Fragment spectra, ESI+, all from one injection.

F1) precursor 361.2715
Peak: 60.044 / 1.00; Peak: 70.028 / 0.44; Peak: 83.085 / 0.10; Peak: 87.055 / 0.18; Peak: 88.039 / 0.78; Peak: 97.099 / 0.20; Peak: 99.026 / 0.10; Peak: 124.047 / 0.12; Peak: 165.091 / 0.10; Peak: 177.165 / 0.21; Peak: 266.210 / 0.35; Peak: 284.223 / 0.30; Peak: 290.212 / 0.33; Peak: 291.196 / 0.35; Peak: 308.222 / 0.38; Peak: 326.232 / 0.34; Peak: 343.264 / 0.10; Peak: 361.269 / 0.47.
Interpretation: Ion C18H37N2O5+, likely [M+H]+ of C18H36N2O5; structure open. tR 4.2 min.
Peaks: 361.269 = C18H37N2O5+ (precursor) | 326.232 = C18H32NO4+ loss of H2O + NH3 | 308.222 = C18H30NO3+ loss of 2 H2O + NH3 | 290.212 = C18H28NO2+ loss of H9NO3 | 284.223 = C16H30NO3+ loss of C2H7NO2 | 266.210 = C16H28NO2+ loss of C2H9NO3 | 165.091 = C10H13O2+ | 88.039 = C3H6NO2+ | 87.055 = C3H7N2O+ | 83.085 = C6H11+ | 70.028 = C3H4NO+ | 60.044 = C2H6NO+

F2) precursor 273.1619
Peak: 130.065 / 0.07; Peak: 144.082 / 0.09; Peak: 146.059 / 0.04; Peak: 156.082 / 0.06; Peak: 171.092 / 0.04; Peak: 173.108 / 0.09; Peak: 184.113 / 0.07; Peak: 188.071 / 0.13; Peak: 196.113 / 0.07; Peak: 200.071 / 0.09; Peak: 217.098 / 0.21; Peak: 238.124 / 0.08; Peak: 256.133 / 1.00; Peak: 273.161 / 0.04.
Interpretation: Level 3: related to the [M+H]+ ion of Tryptophan butyl ester, CCCCOC(=O)C(N)Cc1c[nH]c2ccccc12, with +C (+12.0000 Da). (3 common, 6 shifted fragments) Likely C16H20N2O2, observed as [M+H]+. The scaffold is a hypothesis. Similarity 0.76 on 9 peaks. tR 4.2 min.
Peaks: 273.161 = C16H21N2O2+ (precursor) | 256.133 = C16H18NO2+ loss of NH3 | 200.071 = C12H10NO2+ loss of C4H11N | 188.071 = C11H10NO2+ loss of C5H11N | 171.092 = C11H11N2+ | 146.059 = C9H8NO+ | 130.065 = C9H8N+

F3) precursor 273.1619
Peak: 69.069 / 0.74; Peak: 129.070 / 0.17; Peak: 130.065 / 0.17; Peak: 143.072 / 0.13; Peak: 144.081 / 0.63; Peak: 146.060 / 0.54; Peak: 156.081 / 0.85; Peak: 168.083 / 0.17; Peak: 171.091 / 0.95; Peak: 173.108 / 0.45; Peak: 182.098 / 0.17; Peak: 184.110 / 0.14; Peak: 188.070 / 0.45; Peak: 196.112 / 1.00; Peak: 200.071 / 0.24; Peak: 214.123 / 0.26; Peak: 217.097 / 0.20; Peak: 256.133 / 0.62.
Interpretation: Ion C16H21N2O2+, likely [M+H]+ of C16H20N2O2; structure open. tR 4.2 min.
Peaks: 256.133 = C16H18NO2+ loss of NH3 | 217.097 = C12H13N2O2+ loss of C4H8 | 214.123 = C14H16NO+ loss of C2H5NO | 200.071 = C12H10NO2+ loss of C4H11N | 196.112 = C14H14N+ loss of C2H7NO2 | 188.070 = C11H10NO2+ loss of C5H11N | 173.108 = C11H13N2+ | 171.091 = C11H11N2+ | 156.081 = C11H10N+ | 146.060 = C9H8NO+ | 144.081 = C10H10N+ | 143.072 = C10H9N+• | 130.065 = C9H8N+ | 129.070 = C10H9+ | 69.069 = C5H9+
Ranked candidates for C16H20N2O2 [M+H]+: 0.35 CC(C)=CCc1cccc2[nH]cc(CC(N)C(=O)O)c12 | 0.11 7-(3-methylbut-2-enyl)-tryptophan, CC(C)=CCc1cccc2c(CC(N)C(=O)O)c[nH]c12 | 0.04 CC(C)=CCc1[nH]c2ccccc2c1CC(N)C(=O)O | 0.50 something else

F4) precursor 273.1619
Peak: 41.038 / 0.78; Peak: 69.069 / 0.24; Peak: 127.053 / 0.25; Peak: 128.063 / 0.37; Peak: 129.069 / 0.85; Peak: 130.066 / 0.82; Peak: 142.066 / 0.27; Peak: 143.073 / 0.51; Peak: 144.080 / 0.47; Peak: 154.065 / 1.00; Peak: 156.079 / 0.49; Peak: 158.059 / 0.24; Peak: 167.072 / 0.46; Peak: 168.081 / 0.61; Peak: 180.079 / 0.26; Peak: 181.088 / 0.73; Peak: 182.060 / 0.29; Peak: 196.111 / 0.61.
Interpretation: Ion C16H21N2O2+, likely [M+H]+ of C16H20N2O2; structure open. tR 4.2 min.
Peaks: 196.111 = C14H14N+ loss of C2H7NO2 | 181.088 = C13H11N+• | 180.079 = C13H10N+ loss of C3H11NO2 | 168.081 = C12H10N+ | 167.072 = C12H9N+• | 158.059 = C10H8NO+ | 154.065 = C11H8N+ | 144.080 = C10H10N+ | 143.073 = C10H9N+• | 130.066 = C9H8N+ | 129.069 = C10H9+ | 128.063 = C10H8+• | 127.053 = C10H7+ | 69.069 = C5H9+ | 41.038 = C3H5+
Ranked candidates for C16H20N2O2 [M+H]+: 0.40 CC(C)=CCc1cccc2[nH]cc(CC(N)C(=O)O)c12 | 0.08 7-(3-methylbut-2-enyl)-tryptophan, CC(C)=CCc1cccc2c(CC(N)C(=O)O)c[nH]c12 | 0.04 C=CC(C)(C)c1cccc2c(CC(N)C(=O)O)c[nH]c12 | 0.04 C=CC(C)(C)c1cccc2[nH]cc(CC(N)C(=O)O)c12 | 0.44 something else

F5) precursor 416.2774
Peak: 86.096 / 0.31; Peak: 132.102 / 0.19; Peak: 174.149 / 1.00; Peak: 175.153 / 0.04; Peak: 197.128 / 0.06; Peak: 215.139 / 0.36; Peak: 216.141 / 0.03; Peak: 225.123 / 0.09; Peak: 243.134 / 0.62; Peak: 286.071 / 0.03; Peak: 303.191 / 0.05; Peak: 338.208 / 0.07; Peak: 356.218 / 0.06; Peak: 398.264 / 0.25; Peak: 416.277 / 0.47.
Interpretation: Ion C20H38N3O6+, likely [M+H]+ of C20H37N3O6; structure open. Likely class: Polypeptides. tR 4.2 min.
Peaks: 416.277 = C20H38N3O6+ (precursor) | 398.264 = C20H36N3O5+ loss of H2O | 356.218 = C17H30N3O5+ loss of C3H8O | 303.191 = C14H27N2O5+ | 243.134 = C11H19N2O4+ | 225.123 = C11H17N2O3+ | 215.139 = C10H19N2O3+ | 197.128 = C10H17N2O2+ | 174.149 = C9H20NO2+ | 132.102 = C6H14NO2+ | 86.096 = C5H12N+

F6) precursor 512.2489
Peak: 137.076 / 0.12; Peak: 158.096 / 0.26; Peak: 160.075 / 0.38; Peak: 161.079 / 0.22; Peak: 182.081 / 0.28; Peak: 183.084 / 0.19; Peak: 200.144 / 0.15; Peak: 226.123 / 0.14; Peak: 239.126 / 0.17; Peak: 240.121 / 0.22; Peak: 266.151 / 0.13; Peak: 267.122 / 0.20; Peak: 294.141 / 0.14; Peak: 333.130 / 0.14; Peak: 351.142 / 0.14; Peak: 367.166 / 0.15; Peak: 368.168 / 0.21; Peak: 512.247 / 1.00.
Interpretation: Unknown. tR 4.2 min.

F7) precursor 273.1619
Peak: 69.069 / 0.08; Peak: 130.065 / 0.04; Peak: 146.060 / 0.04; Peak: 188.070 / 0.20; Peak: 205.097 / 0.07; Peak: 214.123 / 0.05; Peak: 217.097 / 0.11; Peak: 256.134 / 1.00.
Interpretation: Ion C16H21N2O2+, likely [M+H]+ of C16H20N2O2; structure open. Likely class: Indoles and derivatives. tR 4.2 min.
Peaks: 256.134 = C16H18NO2+ loss of NH3 | 217.097 = C12H13N2O2+ loss of C4H8 | 214.123 = C14H16NO+ loss of C2H5NO | 205.097 = C11H13N2O2+ loss of C5H8 | 188.070 = C11H10NO2+ loss of C5H11N | 130.065 = C9H8N+ | 69.069 = C5H9+
Ranked candidates for C16H20N2O2 [M+H]+: 0.20 CC(C)=CCc1cccc2[nH]cc(CC(N)C(=O)O)c12 | 0.12 R-n-dmat, C=CC(C)(C)n1cc(CC(N)C(=O)O)c2ccccc21 | 0.04 2-amino-3-[1-(3-methylbut-2-enyl)indol-3-yl]propanoic acid, CC(C)=CCn1cc(CC(N)C(=O)O)c2ccccc21 | 0.04 7-(3-methylbut-2-enyl)-tryptophan, CC(C)=CCc1cccc2c(CC(N)C(=O)O)c[nH]c12 | 0.04 CC(C)=CCc1ccc2c(CC(N)C(=O)O)c[nH]c2c1 | 0.56 something else

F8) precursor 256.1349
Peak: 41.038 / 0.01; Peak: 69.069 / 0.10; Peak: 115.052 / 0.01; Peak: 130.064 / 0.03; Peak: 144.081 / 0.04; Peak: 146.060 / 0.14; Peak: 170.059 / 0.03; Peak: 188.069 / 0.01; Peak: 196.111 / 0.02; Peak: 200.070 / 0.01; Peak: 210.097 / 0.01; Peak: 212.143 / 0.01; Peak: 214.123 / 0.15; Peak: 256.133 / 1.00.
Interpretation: The ion is C16H18NO2+. Likely class: Indoles and derivatives. tR 4.2 min.
Peaks: 256.133 = C16H18NO2+ (precursor) | 214.123 = C14H16NO+ loss of C2H2O | 200.070 = C12H10NO2+ loss of C4H8 | 196.111 = C14H14N+ loss of C2H4O2 | 188.069 = C11H10NO2+ loss of C5H8 | 170.059 = C11H8NO+ loss of C5H10O | 146.060 = C9H8NO+ | 144.081 = C10H10N+ | 130.064 = C9H8N+ | 69.069 = C5H9+ | 41.038 = C3H5+

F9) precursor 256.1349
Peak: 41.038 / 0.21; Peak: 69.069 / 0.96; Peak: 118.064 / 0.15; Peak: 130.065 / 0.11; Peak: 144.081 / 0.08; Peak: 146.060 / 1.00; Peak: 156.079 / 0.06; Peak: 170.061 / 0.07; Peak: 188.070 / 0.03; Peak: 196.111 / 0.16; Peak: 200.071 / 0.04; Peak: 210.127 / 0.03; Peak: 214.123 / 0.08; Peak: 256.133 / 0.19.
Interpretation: The ion is C16H18NO2+. Likely class: Indoles and derivatives. tR 4.2 min.
Peaks: 256.133 = C16H18NO2+ (precursor) | 214.123 = C14H16NO+ loss of C2H2O | 196.111 = C14H14N+ loss of C2H4O2 | 156.079 = C11H10N+ | 146.060 = C9H8NO+ | 144.081 = C10H10N+ | 130.065 = C9H8N+ | 118.064 = C8H8N+ | 69.069 = C5H9+ | 41.038 = C3H5+

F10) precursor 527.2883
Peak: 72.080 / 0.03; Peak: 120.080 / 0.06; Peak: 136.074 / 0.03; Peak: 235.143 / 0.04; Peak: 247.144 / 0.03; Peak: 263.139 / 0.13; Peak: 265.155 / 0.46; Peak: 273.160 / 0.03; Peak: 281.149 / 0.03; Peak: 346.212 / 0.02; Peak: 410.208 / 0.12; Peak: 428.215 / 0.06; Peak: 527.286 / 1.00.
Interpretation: Ion C28H39N4O6+, likely [M+H]+ of C28H38N4O6; structure open. tR 4.3 min.
Peaks: 527.286 = C28H39N4O6+ (precursor) | 428.215 = C23H30N3O5+ loss of C5H9NO | 410.208 = C23H28N3O4+ | 281.149 = C14H21N2O4+ | 273.160 = C16H21N2O2+ | 265.155 = C14H21N2O3+ | 263.139 = C14H19N2O3+ | 247.144 = C14H19N2O2+ | 235.143 = C13H19N2O2+ | 120.080 = C8H10N+ | 72.080 = C4H10N+
Ranked candidates for C28H38N4O6 [M+H]+: 0.18 CC(C)C(N)C(=O)NC(Cc1ccc(O)cc1)C(=O)NC(Cc1ccccc1)C(=O)NC(C(=O)O)C(C)C (in silico) | 0.82 something else

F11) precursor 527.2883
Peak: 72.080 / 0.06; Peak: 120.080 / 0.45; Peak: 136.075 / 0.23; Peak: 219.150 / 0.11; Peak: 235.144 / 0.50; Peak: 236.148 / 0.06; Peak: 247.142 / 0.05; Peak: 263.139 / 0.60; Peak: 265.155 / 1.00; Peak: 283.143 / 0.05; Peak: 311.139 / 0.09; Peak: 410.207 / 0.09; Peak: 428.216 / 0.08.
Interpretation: Ion C28H39N4O6+, likely [M+H]+ of C28H38N4O6; structure open. tR 4.3 min.
Peaks: 428.216 = C23H30N3O5+ loss of C5H9NO | 410.207 = C23H28N3O4+ | 311.139 = C18H19N2O3+ | 283.143 = C17H19N2O2+ | 265.155 = C14H21N2O3+ | 263.139 = C14H19N2O3+ | 247.142 = C14H19N2O2+ | 235.144 = C13H19N2O2+ | 219.150 = C13H19N2O+ | 136.075 = C8H10NO+ | 120.080 = C8H10N+ | 72.080 = C4H10N+
Ranked candidates for C28H38N4O6 [M+H]+: 0.19 CC(C)C(N)C(=O)NC(Cc1ccc(O)cc1)C(=O)NC(Cc1ccccc1)C(=O)NC(C(=O)O)C(C)C (in silico) | 0.81 something else

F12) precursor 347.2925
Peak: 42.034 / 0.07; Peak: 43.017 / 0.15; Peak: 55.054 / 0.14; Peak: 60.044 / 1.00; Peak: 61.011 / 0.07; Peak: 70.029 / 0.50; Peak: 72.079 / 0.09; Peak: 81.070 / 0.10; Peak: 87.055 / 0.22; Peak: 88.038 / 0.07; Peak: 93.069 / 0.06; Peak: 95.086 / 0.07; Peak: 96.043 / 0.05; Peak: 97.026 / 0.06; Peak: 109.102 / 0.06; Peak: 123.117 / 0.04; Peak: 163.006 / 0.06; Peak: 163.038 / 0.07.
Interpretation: Ion C18H39N2O4+, likely [M+H]+ of C18H38N2O4; structure open. tR 4.3 min.
Peaks: 123.117 = C9H15+ | 109.102 = C8H13+ | 96.043 = C5H6NO+ | 95.086 = C7H11+ | 93.069 = C7H9+ | 88.038 = C3H6NO2+ | 87.055 = C3H7N2O+ | 81.070 = C6H9+ | 72.079 = C4H10N+ | 70.029 = C3H4NO+ | 60.044 = C2H6NO+ | 55.054 = C4H7+ | 43.017 = C2H3O+ | 42.034 = C2H4N+

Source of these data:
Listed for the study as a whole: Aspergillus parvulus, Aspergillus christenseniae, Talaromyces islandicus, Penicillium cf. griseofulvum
Instrument: 6545 Q-TOF LC/MS
Project: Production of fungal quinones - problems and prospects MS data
